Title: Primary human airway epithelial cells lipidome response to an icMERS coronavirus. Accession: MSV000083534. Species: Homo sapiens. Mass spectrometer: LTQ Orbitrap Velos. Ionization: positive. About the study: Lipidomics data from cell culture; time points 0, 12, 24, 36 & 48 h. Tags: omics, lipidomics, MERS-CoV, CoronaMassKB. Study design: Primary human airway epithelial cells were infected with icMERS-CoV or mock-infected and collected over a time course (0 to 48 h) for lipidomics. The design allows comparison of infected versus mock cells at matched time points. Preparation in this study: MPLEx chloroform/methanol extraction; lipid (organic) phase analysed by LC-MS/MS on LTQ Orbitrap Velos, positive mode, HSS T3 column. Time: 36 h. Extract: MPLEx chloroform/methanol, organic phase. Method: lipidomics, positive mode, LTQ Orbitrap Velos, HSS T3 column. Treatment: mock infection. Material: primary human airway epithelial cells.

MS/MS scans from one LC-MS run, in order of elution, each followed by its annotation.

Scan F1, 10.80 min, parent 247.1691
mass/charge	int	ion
107.049	2	C7H7O+
117.070	2	C9H9+
119.085	3	C9H11+
125.096	3	C8H13O+
133.064	3	C9H9O+
135.080	7	C9H11O+
147.080	6	C10H11O+
149.059	12	C9H9O2+ (C7H14 lost)
149.096	5	C10H13O+ (C6H10O lost)
159.080	4	C11H11O+ (C5H12O lost)
161.096	5	C11H13O+ (C5H10O lost)
163.075	6	C10H11O2+ (C6H12 lost)
163.111	12	C11H15O+ (C5H8O lost)
173.096	4	C12H13O+ (C4H10O lost)
173.132	5	C13H17+ (C3H6O2 lost)
175.111	6	C12H15O+ (C4H8O lost)
177.091	7	C11H13O2+ (C5H10 lost)
187.111	5	C13H15O+ (C3H8O lost)
189.127	10	C13H17O+ (C3H6O lost)
191.106	40	C12H15O2+ (C4H8 lost)
191.143	6	C13H19O+ (C3H4O lost)
201.127	7	C14H17O+ (C2H6O lost)
205.086	3
205.122	3	C13H17O2+ (C3H6 lost)
219.137	3	C14H19O2+ (C2H4 lost)
219.174	7	C15H23O+ (CO lost)
229.158	14	C16H21O+ (H2O lost)
247.169	100	C16H23O2+ precursor
Call: C16H23O2+; most likely C16H22O2 as [M+H]+. No structure assigned.

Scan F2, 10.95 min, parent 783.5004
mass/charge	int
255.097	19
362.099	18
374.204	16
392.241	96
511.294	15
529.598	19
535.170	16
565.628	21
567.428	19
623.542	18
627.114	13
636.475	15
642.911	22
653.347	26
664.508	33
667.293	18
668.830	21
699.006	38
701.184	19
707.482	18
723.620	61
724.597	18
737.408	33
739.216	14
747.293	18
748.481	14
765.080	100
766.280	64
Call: No annotation.

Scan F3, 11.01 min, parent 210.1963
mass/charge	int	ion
98.096	11	C6H12N+
113.107	6	C6H13N2+ (C6H11N lost)
138.127	21	C9H16N+ (C3H8N2 lost)
148.112	9
149.119	8
150.091	5
150.127	5	C10H16N+ (C2H8N2 lost)
151.122	5	C9H15N2+ (C3H9N lost)
153.138	100	C9H17N2+ (C3H7N lost)
164.107	11
168.138	3
178.122	4
192.137	7
193.170	10	C12H21N2+ (NH3 lost)
210.197	24	C12H24N3+ precursor
Call: C12H24N3+; most likely C12H23N3 as [M+H]+. No structure assigned.

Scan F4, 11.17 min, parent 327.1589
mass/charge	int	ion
105.033	27	C7H5O+
149.059	5	C9H9O2+
177.054	6	C10H9O3+
205.086	100	C12H13O3+
281.117	4	C18H17O3+ (C2H6O lost)
309.148	88	C20H21O3+ (H2O lost)
Call: C20H23O4+; most likely C20H22O4 as [M+H]+. No structure assigned. Likely class: Organooxygen compounds.
Chance of each structure for C20H22O4 [M+H]+: 21% CCOc1ccc(C(=O)CCC(=O)c2ccc(OCC)cc2)cc1 (in silico); 79% something else

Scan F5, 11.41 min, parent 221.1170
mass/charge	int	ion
111.044	1
118.983	1
125.060	2	C7H9O2+ (C6H8O lost)
133.101	1	C10H13+ (C3H4O3 lost)
137.060	8	C8H9O2+ (C5H8O lost)
151.075	1
151.112	2	C10H15O+ (C3H2O2 lost)
161.030	1
165.054	16	C9H9O3+ (C4H8 lost)
175.112	2	C12H15O+ (CH2O2 lost)
193.122	17	C12H17O2+ (CO lost)
221.117	100	C13H17O3+ precursor
Call: Composition C13H17O3+; not identified further.

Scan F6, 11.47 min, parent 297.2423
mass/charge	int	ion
95.085	25	C7H11+
97.101	8	C7H13+
107.085	12	C8H11+
109.101	78	C8H13+
111.080	14	C7H11O+
111.117	12	C8H15+
121.101	21	C9H13+
123.117	33	C9H15+
135.117	16	C10H15+
137.096	40	C9H13O+
137.132	15	C10H17+
139.111	25	C9H15O+
149.132	49	C11H17+
151.111	11	C10H15O+
151.148	15	C11H19+
155.106	8	C9H15O2+
163.147	11	C12H19+
173.132	8
193.158	10	C13H21O+
203.179	22	C15H23+ (C3H10O3 lost)
221.189	9	C15H25O+ (C3H8O2 lost)
233.226	22	C17H29+ (CH2O2 + H2O lost)
241.049	9
243.210	15	C18H27+ (3 H2O lost)
261.221	22	C18H29O+ (2 H2O lost)
269.080	15
279.138	8
279.231	100	C18H31O2+ (H2O lost)
Call: Composition C18H33O3+; not identified further.

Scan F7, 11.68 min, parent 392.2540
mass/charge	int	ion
207.112	5	C11H15N2O2+
308.196	100	C16H26N3O3+ (C5H8O lost)
374.243	43	C21H32N3O3+ (H2O lost)
392.253	23	C21H34N3O4+ precursor
Call: C21H34N3O4+; most likely C21H33N3O4 as [M+H]+. No structure assigned. Likely class: Benzene and substituted derivatives.
Chance of each structure for C21H33N3O4 [M+H]+: 4% CC(C)(C)C(=O)Nc1cc(NC(=O)C(C)(C)C)c(O)c(NC(=O)C(C)(C)C)c1 (in silico); 4% CC(C)CC(=O)Nc1cc(NC(=O)CC(C)C)c(O)c(NC(=O)CC(C)C)c1 (in silico); 3% CCCCC(=O)Nc1cc(NC(=O)CCCC)c(O)c(NC(=O)CCCC)c1 (in silico); 89% something else

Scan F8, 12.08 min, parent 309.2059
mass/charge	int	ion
109.101	3
115.039	25	C5H7O3+
121.101	4	C9H13+
123.117	3
133.101	4	C10H13+
145.101	4	C11H13+
149.059	3
165.054	8	C9H9O3+
175.112	3
193.122	12	C12H17O2+
197.080	4	C10H13O4+
203.106	3
221.117	91	C13H17O3+ (C5H12O lost)
253.143	100	C14H21O4+ (C4H8 lost)
277.179	5	C17H25O3+ (CH4O lost)
309.204	36	C18H29O4+ precursor
Call: Composition C18H29O4+; not identified further.

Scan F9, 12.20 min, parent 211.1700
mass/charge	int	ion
91.054	2	C7H7+
95.049	2	C6H7O+
95.085	10	C7H11+
97.101	4	C7H13+
109.065	5	C7H9O+
109.101	19	C8H13+
113.059	2	C6H9O2+ (C7H14 lost)
113.107	2
123.080	6	C8H11O+ (C5H12O lost)
123.117	11	C9H15+ (C4H8O2 lost)
125.096	2	C8H13O+ (C5H10O lost)
127.075	13	C7H11O2+ (C6H12 lost)
137.096	3	C9H13O+ (C4H10O lost)
141.090	3	C8H13O2+ (C5H10 lost)
147.117	1	C11H15+ (C2H8O2 lost)
151.112	6	C10H15O+ (C3H8O lost)
151.120	4
151.148	2	C11H19+ (C2H4O2 lost)
153.139	3
154.122	2
154.142	5
155.106	2	C9H15O2+ (C4H8 lost)
165.163	18	C12H21+ (CH2O2 lost)
168.138	6
193.122	3
193.159	6	C13H21O+ (H2O lost)
194.153	2
211.168	100	C13H23O2+ precursor
Call: C13H23O2+; most likely C13H22O2 as [M+H]+. No structure assigned.
Chance of each structure for C13H22O2 [M+H]+: 17% 2-heptyl-3,4-dimethyl-2H-furan-5-one, CCCCCCCC1OC(=O)C(C)=C1C; 4% 5-methyl-3-(5-methylheptyl)furan-2(5H)-one, CCC(C)CCCCC1=CC(C)OC1=O; 3% 3-nonylideneoxolan-2-one, CCCCCCCCC=C1CCOC1=O; 76% something else

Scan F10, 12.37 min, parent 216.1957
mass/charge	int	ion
112.075	5	C6H10NO+
140.143	4	C9H18N+ (C3H8O2 lost)
156.102	6
198.185	100	C12H24NO+ (H2O lost)
216.195	31	C12H26NO2+ precursor
Call: Composition C12H26NO2+; not identified further.

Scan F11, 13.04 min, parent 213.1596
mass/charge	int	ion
95.086	3
96.081	7	C6H10N+
98.096	57	C6H12N+
112.112	43	C7H14N+
114.091	4	C6H12NO+ (C5H9NO lost)
138.128	22	C9H16N+ (C2H5NO2 lost)
153.138	100	C9H17N2+ (C2H4O2 lost)
154.122	3
196.169	3
213.159	59	C11H21N2O2+ precursor
Call: C11H21N2O2+; most likely C11H20N2O2 as [M+H]+. No structure assigned.

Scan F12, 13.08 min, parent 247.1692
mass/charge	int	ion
107.085	2
121.065	3	C8H9O+
125.096	7	C8H13O+
135.080	6	C9H11O+
149.059	13	C9H9O2+ (C7H14 lost)
149.096	8	C10H13O+ (C6H10O lost)
159.080	3	C11H11O+ (C5H12O lost)
163.075	7	C10H11O2+ (C6H12 lost)
163.111	4	C11H15O+ (C5H8O lost)
173.096	6	C12H13O+ (C4H10O lost)
175.111	5	C12H15O+ (C4H8O lost)
177.091	70	C11H13O2+ (C5H10 lost)
187.112	3
191.106	20	C12H15O2+ (C4H8 lost)
201.127	10	C14H17O+ (C2H6O lost)
203.143	9	C14H19O+ (C2H4O lost)
219.138	2
229.158	18	C16H21O+ (H2O lost)
247.169	100	C16H23O2+ precursor
Call: Composition C16H23O2+; not identified further.

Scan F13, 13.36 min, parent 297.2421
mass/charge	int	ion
91.054	8	C7H7+
95.085	15	C7H11+
97.064	4	C6H9O+
105.033	6	C7H5O+
107.049	7	C7H7O+
107.085	6	C8H11+
109.101	22	C8H13+
121.101	14	C9H13+
123.116	10	C9H15+
135.080	34	C9H11O+
135.116	10	C10H15+
137.094	4
137.133	8	C10H17+
139.110	6
149.059	9
149.096	7	C10H13O+
149.132	10	C11H17+
151.147	7	C11H19+
161.132	8	C12H17+
163.148	4	C12H19+
175.075	14
209.153	4	C13H21O2+ (C5H12O lost)
223.169	5	C14H23O2+ (C4H10O lost)
233.226	11	C17H29+ (CH2O2 + H2O lost)
243.210	13	C18H27+ (3 H2O lost)
255.140	7
261.221	25	C18H29O+ (2 H2O lost)
279.231	100	C18H31O2+ (H2O lost)
Call: Composition C18H33O3+; not identified further.

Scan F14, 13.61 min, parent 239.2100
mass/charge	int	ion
98.096	2	C6H12N+
124.112	5	C8H14N+
125.096	2	C8H13O+
126.128	1	C8H16N+
127.131	1
138.127	4	C9H16N+
139.111	3	C9H15O+
139.123	1
140.126	1
156.138	1	C9H18NO+ (C5H9N lost)
164.143	4	C11H18N+ (C3H9NO lost)
165.127	1
178.159	2	C12H20N+ (C2H7NO lost)
182.154	23	C11H20NO+ (C3H7N lost)
196.169	8	C12H22NO+ (C2H5N lost)
197.040	1
221.201	8	C14H25N2+ (H2O lost)
222.185	10	C14H24NO+ (NH3 lost)
239.211	100	C14H27N2O+ precursor
Call: Composition C14H27N2O+; not identified further.

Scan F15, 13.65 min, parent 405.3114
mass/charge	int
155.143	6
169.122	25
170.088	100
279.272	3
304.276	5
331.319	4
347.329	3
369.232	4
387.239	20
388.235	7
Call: Unknown.

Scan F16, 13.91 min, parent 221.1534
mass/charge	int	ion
99.080	1	C6H11O+
118.983	5
119.049	2	C8H7O+
123.044	1	C7H7O2+ (C7H14 lost)
123.080	1
135.080	2	C9H11O+ (C5H10O lost)
137.060	3	C8H9O2+ (C6H12 lost)
138.128	1
147.080	14	C10H11O+ (C4H10O lost)
149.059	1	C9H9O2+ (C5H12 lost)
149.096	1	C10H13O+ (C4H8O lost)
151.075	12	C9H11O2+ (C5H10 lost)
161.030	4
163.112	1	C11H15O+ (C3H6O lost)
164.143	1
165.091	13	C10H13O2+ (C4H8 lost)
175.112	1	C12H15O+ (C2H6O lost)
179.041	1
179.107	1	C11H15O2+ (C3H6 lost)
193.122	2	C12H17O2+ (C2H4 lost)
203.143	1	C14H19O+ (H2O lost)
221.153	100	C14H21O2+ precursor
Call: C14H21O2+; most likely C14H20O2 as [M+H]+. No structure assigned. Likely class: Organooxygen compounds.

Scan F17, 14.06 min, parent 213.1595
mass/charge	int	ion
96.081	6	C6H10N+
98.096	49	C6H12N+
112.112	40	C7H14N+
114.091	4
138.127	22	C9H16N+ (C2H5NO2 lost)
153.138	100	C9H17N2+ (C2H4O2 lost)
196.169	4
213.159	77	C11H21N2O2+ precursor
Call: C11H21N2O2+; most likely C11H20N2O2 as [M+H]+. No structure assigned.

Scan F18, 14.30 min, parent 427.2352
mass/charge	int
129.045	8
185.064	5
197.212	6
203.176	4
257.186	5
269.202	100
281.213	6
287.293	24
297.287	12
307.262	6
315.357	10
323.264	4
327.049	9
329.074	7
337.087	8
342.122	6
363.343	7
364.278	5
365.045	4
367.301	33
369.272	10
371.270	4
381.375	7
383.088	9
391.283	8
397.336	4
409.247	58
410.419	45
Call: Not annotated.

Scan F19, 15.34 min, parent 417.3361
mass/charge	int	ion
95.086	5	C7H11+
97.065	26	C6H9O+
109.065	4	C7H9O+
109.101	7	C8H13+
121.101	3
135.117	3
147.117	3
149.132	4
175.112	3
177.127	27	C12H17O+
191.179	6	C14H23+
203.179	4	C15H23+
205.195	8	C15H25+
215.143	4	C15H19O+
217.159	3
229.159	5	C16H21O+
243.174	4
255.174	8
269.190	34
271.206	7	C19H27O+
297.221	4
307.242	3
325.253	9
363.304	8	C27H39+ (3 H2O lost)
381.315	100	C27H41O+ (2 H2O lost)
399.326	18	C27H43O2+ (H2O lost)
417.337	76	C27H45O3+ precursor
Call: C27H45O3+; most likely C27H44O3 as [M+H]+. No structure assigned. Likely class: Steroids and steroid derivatives.

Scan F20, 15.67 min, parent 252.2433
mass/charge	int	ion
98.096	7	C6H12N+
138.128	10	C9H16N+
140.143	100	C9H18N+
153.138	47	C9H17N2+ (C6H13N lost)
155.154	6	C9H19N2+ (C6H11N lost)
180.174	13	C12H22N+ (C3H8N2 lost)
195.185	21	C12H23N2+ (C3H7N lost)
252.245	19	C15H30N3+ precursor
Call: C15H30N3+; most likely C15H29N3 as [M+H]+. No structure assigned.

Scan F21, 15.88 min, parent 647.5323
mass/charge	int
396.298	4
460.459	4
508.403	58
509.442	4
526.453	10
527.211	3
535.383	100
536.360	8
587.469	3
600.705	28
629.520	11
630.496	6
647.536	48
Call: No confident match or formula.

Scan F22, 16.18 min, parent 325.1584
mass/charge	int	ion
91.054	100	C7H7+
105.033	27	C7H5O+
105.070	45	C8H9+
109.101	18	C8H13+
121.101	7	C9H13+
123.116	13
135.117	6
137.097	6	C9H13O+
149.060	7
163.111	6
167.085	7	C13H11+
193.101	19	C15H13+
203.106	6
205.101	51	C16H13+
215.085	10	C17H11+
219.116	17	C17H15+
221.096	11	C16H13O+
229.101	56	C18H13+ (C6H8O lost)
233.095	19	C17H13O+ (C7H8 lost)
234.103	22	C17H14O+•
247.111	39	C18H15O+ (C6H6 lost)
263.733	35
264.234	15
269.131	10	C21H17+ (C3H4O lost)
292.125	6
307.148	60	C24H19+ (H2O lost)
307.261	21
325.161	57	C24H21O+ precursor
Call: Ion formula probably C24H21O+.
